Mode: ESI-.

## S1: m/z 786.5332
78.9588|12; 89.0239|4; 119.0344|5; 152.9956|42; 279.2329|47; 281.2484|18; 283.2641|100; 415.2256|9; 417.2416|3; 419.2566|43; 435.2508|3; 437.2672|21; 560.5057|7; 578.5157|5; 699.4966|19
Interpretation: Fragments are those of a phosphatidylserine. Mass fits PS 36:2, C42H78NO10P, as [M-H]-. Only the total of carbons and double bonds is known. Observed at 673 s. Collision energy 30.

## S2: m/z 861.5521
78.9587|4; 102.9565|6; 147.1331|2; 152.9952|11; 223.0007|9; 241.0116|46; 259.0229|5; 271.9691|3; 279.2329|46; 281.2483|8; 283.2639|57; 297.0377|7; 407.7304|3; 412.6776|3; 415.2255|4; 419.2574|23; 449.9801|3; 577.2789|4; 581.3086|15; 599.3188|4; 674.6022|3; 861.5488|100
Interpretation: Main product ions: 283.2639 C18H35O2-, 279.2329 C18H31O2-, 241.0116 C6H10O8P-. phosphatidylinositol; PI 18:0_18:2; C45H83O13P; [M-H]-. Double-bond positions are not determined. Observed at 673 s. Collision energy 30.

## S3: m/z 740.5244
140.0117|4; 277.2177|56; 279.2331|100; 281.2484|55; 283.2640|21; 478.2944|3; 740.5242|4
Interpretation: Fragment formulas: 283.2640 C18H35O2-, 281.2484 C18H33O2-, 279.2331 C18H31O2-, 277.2177 C18H29O2-. Lipid: PE 36:3 (C41H76NO8P, [M-H]-). Observed at 674 s. Collision energy 30.

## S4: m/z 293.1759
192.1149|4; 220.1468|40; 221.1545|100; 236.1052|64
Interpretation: Formula only (level 4): ion C17H25O4-; adduct uncertain. Observed at 675 s. Collision energy 30.

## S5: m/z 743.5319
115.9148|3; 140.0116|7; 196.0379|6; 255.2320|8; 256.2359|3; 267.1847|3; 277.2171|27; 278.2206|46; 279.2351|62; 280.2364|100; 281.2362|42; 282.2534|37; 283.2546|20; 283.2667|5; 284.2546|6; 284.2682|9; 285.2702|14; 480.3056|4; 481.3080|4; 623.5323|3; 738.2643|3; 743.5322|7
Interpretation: Unassigned. Observed at 675 s. Collision energy 30.

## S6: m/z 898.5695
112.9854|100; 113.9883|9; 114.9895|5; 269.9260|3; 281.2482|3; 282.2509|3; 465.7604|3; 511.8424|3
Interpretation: Unassigned. Observed at 675 s. Collision energy 30.

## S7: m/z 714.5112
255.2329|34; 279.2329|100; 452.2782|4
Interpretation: Fragment formulas: 279.2329 C18H31O2-, 255.2329 C16H31O2-. Lipid: PE 16:0_18:2 (C39H74NO8P, [M-H]-). Observed at 676 s. Collision energy 30.

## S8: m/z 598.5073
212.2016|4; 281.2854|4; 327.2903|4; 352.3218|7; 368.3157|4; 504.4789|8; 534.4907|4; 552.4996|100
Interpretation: Composition C35H68NO6-; not identified further. Confidence 0.98. Observed at 676 s. Collision energy 30.

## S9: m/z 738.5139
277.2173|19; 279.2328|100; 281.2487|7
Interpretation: Assigned ions: 281.2487 C18H33O2-, 279.2328 C18H31O2-, 277.2173 C18H29O2-. Ion C41H73NO8P-, likely [M-H]- of C41H74NO8P; structure open. Class: Glycerophospholipids. Confidence 0.97. Observed at 677 s. Collision energy 30.

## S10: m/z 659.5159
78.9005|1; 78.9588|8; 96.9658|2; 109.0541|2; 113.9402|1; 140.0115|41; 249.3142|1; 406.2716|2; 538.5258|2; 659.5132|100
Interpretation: Assigned ions: 406.2716 C20H41NO5P-, 140.0115 C2H7NO4P-, 78.9588 O3P-. Ion C36H72N2O6P-, likely [M-H]- of C36H73N2O6P; structure open. Class: Organic phosphoric acids and derivatives. Confidence 0.95. Observed at 677 s. Collision energy 30.

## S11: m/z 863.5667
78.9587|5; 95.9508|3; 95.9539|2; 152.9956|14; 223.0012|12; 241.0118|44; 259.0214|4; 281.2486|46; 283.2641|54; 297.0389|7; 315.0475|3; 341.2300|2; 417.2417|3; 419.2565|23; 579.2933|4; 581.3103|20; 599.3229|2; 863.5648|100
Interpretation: Assigned ions: 283.2641 C18H35O2-, 281.2486 C18H33O2-. phosphatidylinositol; PI 18:0_18:1; C45H85O13P; [M-H]-. Observed at 678 s. Collision energy 30.

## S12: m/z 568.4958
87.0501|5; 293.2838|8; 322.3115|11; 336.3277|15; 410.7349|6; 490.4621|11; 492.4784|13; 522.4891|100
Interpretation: Assigned ions: 522.4891 C33H64NO3-, 492.4784 C32H62NO2-, 336.3277 C22H42NO-. Composition C34H66NO5-; not identified further. Class: Sphingolipids. Confidence 0.99. Observed at 679 s. Collision energy 30.

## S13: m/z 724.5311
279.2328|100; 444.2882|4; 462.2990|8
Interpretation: Ion C41H75NO7P-, likely [M-H]- of C41H76NO7P; structure open. Class: Glycerophospholipids. Confidence 0.99. Observed at 679 s. Collision energy 30.

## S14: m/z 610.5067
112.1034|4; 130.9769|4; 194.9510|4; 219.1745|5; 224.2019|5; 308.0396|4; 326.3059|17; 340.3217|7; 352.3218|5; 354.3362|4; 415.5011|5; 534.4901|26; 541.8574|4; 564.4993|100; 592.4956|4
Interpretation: Fragment formulas: 564.4993 C35H66NO4-, 534.4901 C34H64NO3-, 352.3218 C22H42NO2-, 340.3217 C21H42NO2-, 326.3059 C20H40NO2-, 219.1745 C15H23O-. Composition C36H68NO6-; not identified further. Confidence 0.91. Observed at 679 s. Collision energy 30.

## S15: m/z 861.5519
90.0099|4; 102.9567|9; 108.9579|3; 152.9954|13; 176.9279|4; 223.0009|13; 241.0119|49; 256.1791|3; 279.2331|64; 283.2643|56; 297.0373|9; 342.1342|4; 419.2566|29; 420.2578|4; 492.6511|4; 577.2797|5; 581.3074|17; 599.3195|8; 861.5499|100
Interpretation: Fragment formulas: 283.2643 C18H35O2-, 279.2331 C18H31O2-, 241.0119 C6H10O8P-. PI 18:0_18:2, C45H83O13P, [M-H]-; phosphatidylinositol by its class-specific fragments. Observed at 680 s. Collision energy 30.

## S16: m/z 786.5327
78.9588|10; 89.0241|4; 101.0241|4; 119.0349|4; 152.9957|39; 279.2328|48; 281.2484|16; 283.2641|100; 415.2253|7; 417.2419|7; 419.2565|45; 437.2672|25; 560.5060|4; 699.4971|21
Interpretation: Peaks explained: 437.2672 C21H42O7P-, 283.2641 C18H35O2-, 279.2328 C18H31O2-, 152.9957 C3H6O5P-. phosphatidylserine; PS 36:2; C42H78NO10P; [M-H]-. Observed at 680 s. Collision energy 30.

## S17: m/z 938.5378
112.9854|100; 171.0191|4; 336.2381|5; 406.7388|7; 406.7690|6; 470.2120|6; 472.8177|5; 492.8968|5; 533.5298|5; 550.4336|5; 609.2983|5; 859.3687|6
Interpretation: Not annotated. Observed at 681 s. Collision energy 30.

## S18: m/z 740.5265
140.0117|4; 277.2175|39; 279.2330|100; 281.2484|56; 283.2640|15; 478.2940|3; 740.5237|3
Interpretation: Main product ions: 281.2484 C18H33O2-, 279.2330 C18H31O2-, 277.2175 C18H29O2-. phosphatidylethanolamine; PE 18:1_18:2; C41H76NO8P; [M-H]-. Observed at 681 s. Collision energy 30.

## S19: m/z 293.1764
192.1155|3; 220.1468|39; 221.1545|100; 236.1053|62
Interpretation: The ion is best explained as C17H25O4-. Observed at 682 s. Collision energy 30.

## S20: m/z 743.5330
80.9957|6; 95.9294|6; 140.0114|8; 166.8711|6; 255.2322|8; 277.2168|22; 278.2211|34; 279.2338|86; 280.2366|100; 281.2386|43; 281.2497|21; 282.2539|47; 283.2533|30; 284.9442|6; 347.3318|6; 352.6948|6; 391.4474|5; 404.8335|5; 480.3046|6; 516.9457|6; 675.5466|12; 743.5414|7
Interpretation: No annotation. Observed at 683 s. Collision energy 30.

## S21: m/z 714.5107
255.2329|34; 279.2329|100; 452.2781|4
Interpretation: Main product ions: 279.2329 C18H31O2-, 255.2329 C16H31O2-. Lipid: PE 16:0_18:2 (C39H74NO8P, [M-H]-). Double-bond positions are not determined. Observed at 683 s. Collision energy 30.

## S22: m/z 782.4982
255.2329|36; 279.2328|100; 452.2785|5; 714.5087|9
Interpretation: Unknown. Observed at 684 s. Collision energy 30.

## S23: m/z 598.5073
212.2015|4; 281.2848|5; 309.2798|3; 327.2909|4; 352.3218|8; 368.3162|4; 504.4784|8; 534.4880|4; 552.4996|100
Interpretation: Fragment formulas: 552.4996 C34H66NO4-, 534.4880 C34H64NO3-, 504.4784 C33H62NO2-, 352.3218 C22H42NO2-, 327.2909 C20H39O3-, 281.2848 C19H37O-. Composition C35H68NO6-; not identified further. Confidence 0.98. Observed at 684 s. Collision energy 30.

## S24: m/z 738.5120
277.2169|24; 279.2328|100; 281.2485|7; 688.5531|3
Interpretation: Assigned ions: 281.2485 C18H33O2-, 279.2328 C18H31O2-, 277.2169 C18H29O2-. Lipid: PE 18:2_18:2 (C41H74NO8P, [M-H]-). Double-bond positions are not determined. Observed at 684 s. Collision energy 30.

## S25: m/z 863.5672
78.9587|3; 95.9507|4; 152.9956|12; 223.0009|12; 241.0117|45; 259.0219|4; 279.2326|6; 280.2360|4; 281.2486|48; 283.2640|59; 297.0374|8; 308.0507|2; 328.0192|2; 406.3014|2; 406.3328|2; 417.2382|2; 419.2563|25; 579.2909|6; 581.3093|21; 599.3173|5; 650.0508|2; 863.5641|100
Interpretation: Main product ions: 283.2640 C18H35O2-, 281.2486 C18H33O2-. Lipid: PI 18:0_18:1 (C45H85O13P, [M-H]-). Observed at 685 s. Collision energy 30.

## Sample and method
Source: Helicoverpa armigera
Acquired on: Thermo Fusion Tribrid Orbitrap
Method: negative mode
Treatment: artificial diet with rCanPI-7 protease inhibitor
Medium: artificial diet
Material: whole larvae
Time: early response (0.5-6 h)
Run details: chromatography: Reversed phase; ACQUITY UPLC HSS T3 (100 x 2.1mm,1.8um)
Data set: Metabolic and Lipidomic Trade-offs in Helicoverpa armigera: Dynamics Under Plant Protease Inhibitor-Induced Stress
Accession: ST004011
